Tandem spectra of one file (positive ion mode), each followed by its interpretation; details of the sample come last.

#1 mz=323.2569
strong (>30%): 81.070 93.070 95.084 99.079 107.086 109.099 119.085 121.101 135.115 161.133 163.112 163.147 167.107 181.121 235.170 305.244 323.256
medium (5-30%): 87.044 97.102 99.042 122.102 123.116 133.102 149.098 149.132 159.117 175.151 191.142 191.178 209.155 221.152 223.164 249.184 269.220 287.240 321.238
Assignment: Ion formula C20H35O3+; adduct and structure open. Confidence 1.00. Retention time: 356 s.
Annotated peaks: 323.256 C20H35O3+ precursor | 305.244 C20H33O2+ (loss of H2O) | 249.184 C16H25O2+ (loss of C4H10O) | 235.170 C15H23O2+ (loss of C5H12O) | 221.152 C14H21O2+ | 191.178 C14H23+ | 191.142 C13H19O+ | 181.121 C11H17O2+ | 167.107 C10H15O2+ | 163.147 C12H19+ | 163.112 C11H15O+ | 159.117 C12H15+ | 149.132 C11H17+ | 135.115 C10H15+ | 123.116 C9H15+ | 121.101 C9H13+ | 119.085 C9H11+ | 107.086 C8H11+ | 99.079 C6H11O+ | 97.102 C7H13+ | 93.070 C7H9+ | 87.044 C4H7O2+ | 81.070 C6H9+

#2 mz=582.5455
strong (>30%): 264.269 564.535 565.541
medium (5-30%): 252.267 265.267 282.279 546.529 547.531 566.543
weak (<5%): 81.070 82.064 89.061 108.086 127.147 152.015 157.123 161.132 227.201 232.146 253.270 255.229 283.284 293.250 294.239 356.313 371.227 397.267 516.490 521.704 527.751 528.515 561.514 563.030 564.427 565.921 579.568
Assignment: C36H72NO4+; most likely C36H71NO4 as [M+H]+. No structure assigned. Likely class: Sphingolipids. Confidence 0.97. Retention time: 529 s.
Annotated peaks: 564.535 C36H70NO3+ (loss of H2O) | 282.279 C18H36NO+ | 264.269 C18H34N+ | 252.267 C17H34N+ | 227.201 C14H27O2+ | 157.123 C9H17O2+

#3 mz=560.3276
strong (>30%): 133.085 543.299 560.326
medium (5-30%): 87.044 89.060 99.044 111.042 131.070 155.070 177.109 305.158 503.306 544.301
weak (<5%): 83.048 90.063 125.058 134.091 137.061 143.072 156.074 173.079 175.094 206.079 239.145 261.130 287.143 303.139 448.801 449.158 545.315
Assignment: C24H50NO13+; most likely C24H46O13 as [M+NH4]+. No structure assigned. Confidence 0.94. Retention time: 168 s.
Annotated peaks: 560.326 C24H50NO13+ precursor | 543.299 C24H47O13+ (loss of NH3) | 503.306 C22H47O12+ (loss of C2H3NO) | 305.158 C14H25O7+ | 155.070 C8H11O3+ | 133.085 C6H13O3+ | 131.070 C6H11O3+ | 99.044 C5H7O2+ | 89.060 C4H9O2+ | 87.044 C4H7O2+

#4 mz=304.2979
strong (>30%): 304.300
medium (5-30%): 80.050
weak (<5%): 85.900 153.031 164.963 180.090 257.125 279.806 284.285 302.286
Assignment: Ion formula C21H38N+; adduct and structure open. Likely class: Pyridines and derivatives. Confidence 0.97. Retention time: 460 s.
Annotated peaks: 304.300 C21H38N+ precursor | 80.050 C5H6N+

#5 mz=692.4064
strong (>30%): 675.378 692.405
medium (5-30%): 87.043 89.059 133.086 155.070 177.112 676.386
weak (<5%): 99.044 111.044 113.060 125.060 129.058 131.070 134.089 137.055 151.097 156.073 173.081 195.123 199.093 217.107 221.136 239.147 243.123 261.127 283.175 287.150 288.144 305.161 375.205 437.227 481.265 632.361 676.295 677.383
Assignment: C30H62NO16+; most likely C30H58O16 as [M+NH4]+. No structure assigned. Confidence 0.92. Retention time: 181 s.
Annotated peaks: 692.405 C30H62NO16+ precursor | 675.378 C30H59O16+ (loss of NH3) | 287.150 C14H23O6+ | 283.175 C12H27O7+ | 261.127 C19H17O+ | 221.136 C10H21O5+ | 217.107 C10H17O5+ | 177.112 C8H17O4+ | 173.081 C8H13O4+ | 155.070 C8H11O3+ | 151.097 C6H15O4+ | 133.086 C6H13O3+ | 131.070 C6H11O3+ | 125.060 C7H9O2+ | 111.044 C6H7O2+ | 99.044 C5H7O2+ | 89.059 C4H9O2+ | 87.043 C4H7O2+
Ranked candidates for C30H58O16 [M+NH4]+: OCCOCCOCCOCCOCCOCCOC1COC2C(OCCOCCOCCOCCOCCOCCO)COC12 (in silico), p=0.08 | O=C(O)CCCCC(=O)OCCOCCOCCOCCOCCOCCOCCOCCOCCOCCOCCOCCO, p=0.04 | O=C(CCCCC(=O)OCCOCCOCCOCCOCCOCCO)OCCOCCOCCOCCOCCOCCO (in silico), p=0.03 | something else, p=0.85

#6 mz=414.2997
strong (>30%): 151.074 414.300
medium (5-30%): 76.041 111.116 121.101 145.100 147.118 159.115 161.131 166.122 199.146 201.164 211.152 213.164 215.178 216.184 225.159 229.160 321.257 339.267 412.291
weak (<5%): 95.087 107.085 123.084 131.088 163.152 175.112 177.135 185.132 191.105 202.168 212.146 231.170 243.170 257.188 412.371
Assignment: Glycoursodeoxycholic acid, CC(CCC(=O)NCC(=O)O)C1CCC2C3C(O)CC4CC(O)CCC4(C)C3CCC12C or a close isomer (C26H43NO5, [M+H-2H2O]+). Confidence 0.93. Retention time: 543 s.
Annotated peaks: 414.300 C26H40NO3+ precursor | 339.267 C24H35O+ (loss of C2H5NO2) | 321.257 C24H33+ (loss of C2H7NO3) | 257.188 C18H25O+ | 215.178 C16H23+ | 213.164 C16H21+ | 201.164 C15H21+ | 199.146 C15H19+ | 191.105 C12H15O2+ | 185.132 C14H17+ | 175.112 C12H15O+ | 166.122 C10H16NO+ | 161.131 C12H17+ | 159.115 C12H15+ | 151.074 C9H11O2+ | 145.100 C11H13+ | 121.101 C9H13+ | 111.116 C8H15+ | 107.085 C8H11+
Ranked candidates: glycodeoxycholic acid, CC(CCC(=O)NCC(=O)O)C1CCC2C3CCC4CC(O)CCC4(C)C3CC(O)C12C as [M+H-2H2O]+, p=0.30 | Glycoursodeoxycholic acid, CC(CCC(=O)NCC(=O)O)C1CCC2C3C(O)CC4CC(O)CCC4(C)C3CCC12C as [M+H-2H2O]+, p=0.19 | CC(CCC(=O)NCC(=O)O)C1CCC2C3CC=C4CC(O)CCC4(C)C3CCC12C as [M+H-H2O]+, p=0.16 | something else, p=0.35

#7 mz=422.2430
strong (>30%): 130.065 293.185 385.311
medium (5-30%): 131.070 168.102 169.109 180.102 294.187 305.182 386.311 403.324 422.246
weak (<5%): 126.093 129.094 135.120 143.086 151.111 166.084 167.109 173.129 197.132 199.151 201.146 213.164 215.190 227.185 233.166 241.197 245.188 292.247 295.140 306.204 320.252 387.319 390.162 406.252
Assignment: C25H32N3O3+; most likely C25H31N3O3 as [M+H]+. No structure assigned. Confidence 0.93. Retention time: 274 s.
Annotated peaks: 422.246 C25H32N3O3+ precursor | 293.185 C16H25N2O3+ | 180.102 C10H14NO2+ | 168.102 C9H14NO2+ | 130.065 C9H8N+

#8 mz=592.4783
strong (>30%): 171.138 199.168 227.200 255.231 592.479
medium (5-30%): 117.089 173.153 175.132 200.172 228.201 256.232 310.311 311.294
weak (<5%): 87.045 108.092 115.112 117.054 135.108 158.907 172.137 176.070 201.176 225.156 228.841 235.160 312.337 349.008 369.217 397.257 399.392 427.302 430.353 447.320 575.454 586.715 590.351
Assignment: C32H66NO8+; most likely C32H62O8 as [M+NH4]+. No structure assigned. Confidence 0.91. Retention time: 523 s.
Annotated peaks: 592.479 C32H66NO8+ precursor | 575.454 C32H63O8+ (loss of NH3) | 311.294 C20H39O2+ | 310.311 C20H40NO+ | 255.231 C16H31O2+ | 227.200 C14H27O2+ | 199.168 C12H23O2+ | 175.132 C9H19O3+ | 173.153 C10H21O2+ | 171.138 C10H19O2+ | 117.054 C5H9O3+ | 115.112 C7H15O+
Ranked candidates for C32H62O8 [M+NH4]+: CCCCCCCCCCCCCC(=O)OCCOCCOCCOCCOCCOC(=O)CCCCCCC (in silico), p=0.20 | CCCCCCCCCCCC(=O)OCCOCCOCCOCCOCCOC(=O)CCCCCCCCC, p=0.04 | something else, p=0.76

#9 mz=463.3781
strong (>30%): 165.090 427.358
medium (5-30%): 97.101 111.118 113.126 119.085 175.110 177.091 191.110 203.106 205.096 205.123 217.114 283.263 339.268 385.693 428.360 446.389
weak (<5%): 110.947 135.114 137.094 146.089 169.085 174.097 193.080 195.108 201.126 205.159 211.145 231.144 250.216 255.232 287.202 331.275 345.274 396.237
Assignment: Ion formula C29H51O4+; adduct and structure open. Confidence 0.96. Retention time: 448 s.
Annotated peaks: 427.358 C29H47O2+ (loss of 2 H2O) | 283.263 C18H35O2+ | 255.232 C16H31O2+ | 205.159 C14H21O+ | 205.123 C13H17O2+ | 203.106 C13H15O2+ | 177.091 C11H13O2+ | 175.110 C12H15O+ | 165.090 C10H13O2+ | 119.085 C9H11+ | 97.101 C7H13+

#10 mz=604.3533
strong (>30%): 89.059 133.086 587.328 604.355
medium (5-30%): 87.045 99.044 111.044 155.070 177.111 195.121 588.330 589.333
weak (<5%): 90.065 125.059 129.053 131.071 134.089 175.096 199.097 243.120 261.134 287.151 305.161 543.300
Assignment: C26H54NO14+; most likely C26H50O14 as [M+NH4]+. No structure assigned. Confidence 0.95. Retention time: 172 s.
Annotated peaks: 604.355 C26H54NO14+ precursor | 587.328 C26H51O14+ (loss of NH3) | 195.121 C8H19O5+ | 177.111 C8H17O4+ | 155.070 C8H11O3+ | 133.086 C6H13O3+ | 111.044 C6H7O2+ | 99.044 C5H7O2+ | 89.059 C4H9O2+ | 87.045 C4H7O2+

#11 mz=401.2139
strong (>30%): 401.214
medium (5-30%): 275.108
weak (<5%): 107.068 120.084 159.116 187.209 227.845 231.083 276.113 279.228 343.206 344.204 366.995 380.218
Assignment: C18H34NaO8+; most likely C18H34O8 as [M+Na]+. No structure assigned. Likely class: Carboxylic acids and derivatives. Confidence 0.96. Retention time: 296 s.
Annotated peaks: 401.214 C18H34NaO8+ precursor | 343.206 C16H32NaO6+ (loss of C2H2O2) | 279.228 C16H32NaO2+ | 275.108 C10H20NaO7+ | 231.083 C8H16NaO6+ | 159.116 C12H15+
Ranked candidates for C18H34O8 [M+Na]+: CCCCCCCC(=O)OCCOCCOCCOCCOCC(=O)O, p=0.45 | CCCCC(CC)C(=O)OCCOCCOCCOCCOCC(=O)O, p=0.19 | something else, p=0.36

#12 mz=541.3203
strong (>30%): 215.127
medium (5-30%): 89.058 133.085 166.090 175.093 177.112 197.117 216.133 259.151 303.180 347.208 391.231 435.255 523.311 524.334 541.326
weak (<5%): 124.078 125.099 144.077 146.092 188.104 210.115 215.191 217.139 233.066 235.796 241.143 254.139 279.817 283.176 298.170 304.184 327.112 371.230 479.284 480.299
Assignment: C25H49O12+; most likely C25H48O12 as [M+H]+. No structure assigned. Confidence 0.93. Retention time: 231 s.
Annotated peaks: 541.326 C25H49O12+ precursor | 523.311 C25H47O11+ (loss of H2O) | 435.255 C21H39O9+ | 391.231 C19H35O8+ | 303.180 C15H27O6+ | 259.151 C13H23O5+ | 215.127 C11H19O4+ | 197.117 C11H17O3+ | 177.112 C8H17O4+ | 133.085 C6H13O3+
Ranked candidates for C25H48O12 [M+H]+: O=C(O)CCCCCCCC(=O)OCCOCCOCCOCCOCCOCCOCCOCCO (in silico), p=0.19 | something else, p=0.81

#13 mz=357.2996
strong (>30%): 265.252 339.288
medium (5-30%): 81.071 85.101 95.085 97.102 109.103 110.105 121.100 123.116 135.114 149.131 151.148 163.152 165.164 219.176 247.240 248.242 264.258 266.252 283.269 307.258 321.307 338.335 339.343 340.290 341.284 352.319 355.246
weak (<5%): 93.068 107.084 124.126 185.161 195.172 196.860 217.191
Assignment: Ion formula C21H41O4+; adduct and structure open. Confidence 1.00. Retention time: 432 s.
Annotated peaks: 339.288 C21H39O3+ (loss of H2O) | 265.252 C18H33O+ (loss of C3H8O3) | 247.240 C18H31+ | 195.172 C13H23O+ | 165.164 C12H21+ | 151.148 C11H19+ | 149.131 C11H17+ | 123.116 C9H15+ | 121.100 C9H13+ | 107.084 C8H11+ | 97.102 C7H13+ | 95.085 C7H11+ | 93.068 C7H9+ | 85.101 C6H13+ | 81.071 C6H9+

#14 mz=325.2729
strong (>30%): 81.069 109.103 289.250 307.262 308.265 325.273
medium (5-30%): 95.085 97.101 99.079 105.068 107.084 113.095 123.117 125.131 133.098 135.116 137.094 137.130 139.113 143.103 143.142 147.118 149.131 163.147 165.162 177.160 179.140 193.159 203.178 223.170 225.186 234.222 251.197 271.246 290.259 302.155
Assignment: Ion formula C20H37O3+; adduct and structure open. Confidence 1.00. Retention time: 365 s.
Annotated peaks: 325.273 C20H37O3+ precursor | 307.262 C20H35O2+ (loss of H2O) | 290.259 C20H34O+• | 289.250 C20H33O+ (loss of 2 H2O) | 223.170 C14H23O2+ | 193.159 C13H21O+ | 165.162 C12H21+ | 163.147 C12H19+ | 149.131 C11H17+ | 143.142 C9H19O+ | 137.094 C9H13O+ | 135.116 C10H15+ | 125.131 C9H17+ | 123.117 C9H15+ | 113.095 C7H13O+ | 105.068 C8H9+ | 99.079 C6H11O+ | 97.101 C7H13+ | 95.085 C7H11+ | 81.069 C6H9+

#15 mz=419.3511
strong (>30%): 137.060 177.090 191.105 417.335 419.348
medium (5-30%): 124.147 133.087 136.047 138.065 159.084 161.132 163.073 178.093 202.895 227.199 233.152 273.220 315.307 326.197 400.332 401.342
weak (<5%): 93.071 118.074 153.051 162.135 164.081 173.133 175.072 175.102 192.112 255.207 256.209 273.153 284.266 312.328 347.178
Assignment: Ion formula C27H47O3+; adduct and structure open. Likely class: Prenol lipids. Confidence 0.94. Retention time: 460 s.
Annotated peaks: 419.348 C27H47O3+ precursor | 401.342 C27H45O2+ (loss of H2O) | 400.332 C27H44O2+• | 273.220 C19H29O+ | 233.152 C15H21O2+ | 227.199 C14H27O2+ | 191.105 C12H15O2+ | 177.090 C11H13O2+ | 173.133 C13H17+ | 161.132 C12H17+ | 137.060 C8H9O2+

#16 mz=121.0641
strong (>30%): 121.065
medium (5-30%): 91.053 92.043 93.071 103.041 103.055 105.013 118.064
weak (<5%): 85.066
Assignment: Ion formula C8H9O+; adduct and structure open. Confidence 1.00. Retention time: 36 s.
Annotated peaks: 121.065 C8H9O+ precursor | 103.055 C8H7+ (loss of H2O) | 93.071 C7H9+ (loss of CO) | 91.053 C7H7+ (loss of CH2O)

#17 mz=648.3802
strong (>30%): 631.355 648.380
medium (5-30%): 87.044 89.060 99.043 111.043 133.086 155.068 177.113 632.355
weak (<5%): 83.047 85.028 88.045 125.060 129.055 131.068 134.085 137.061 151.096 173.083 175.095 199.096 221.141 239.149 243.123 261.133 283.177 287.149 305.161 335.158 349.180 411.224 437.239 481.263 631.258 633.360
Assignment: C28H58NO15+; most likely C28H54O15 as [M+NH4]+. No structure assigned. Confidence 0.94. Retention time: 178 s.
Annotated peaks: 648.380 C28H58NO15+ precursor | 631.355 C28H55O15+ (loss of NH3) | 243.123 C12H19O5+ | 177.113 C11H15NO+• | 133.086 C6H13O3+ | 125.060 C7H9O2+ | 111.043 C6H7O2+ | 99.043 C5H7O2+ | 89.060 C4H9O2+ | 87.044 C4H7O2+
Ranked candidates for C28H54O15 [M+NH4]+: OCCOCCOCCOCCOCCOCCOC1COC2C(OCCOCCOCCOCCOCCO)COC12 (in silico), p=0.08 | O=C(O)CCCCC(=O)OCCOCCOCCOCCOCCOCCOCCOCCOCCOCCOCCO, p=0.05 | something else, p=0.87

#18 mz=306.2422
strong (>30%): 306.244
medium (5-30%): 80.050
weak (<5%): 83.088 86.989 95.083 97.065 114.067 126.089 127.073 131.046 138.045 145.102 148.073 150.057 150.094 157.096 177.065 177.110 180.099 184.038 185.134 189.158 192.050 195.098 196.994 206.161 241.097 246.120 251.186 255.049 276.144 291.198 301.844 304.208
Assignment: Ion formula C19H32NO2+; adduct and structure open. Confidence 0.94. Retention time: 254 s.
Annotated peaks: 306.244 C19H32NO2+ precursor | 145.102 C11H13+ | 97.065 C6H9O+ | 80.050 C5H6N+

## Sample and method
Organism: Homo sapiens
MS platform: maXis
Study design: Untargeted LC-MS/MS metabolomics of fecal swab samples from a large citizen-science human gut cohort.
Clinical group: healthy
Extract: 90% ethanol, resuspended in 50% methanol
Material: feces
Dataset: AmericanGut3K dataset
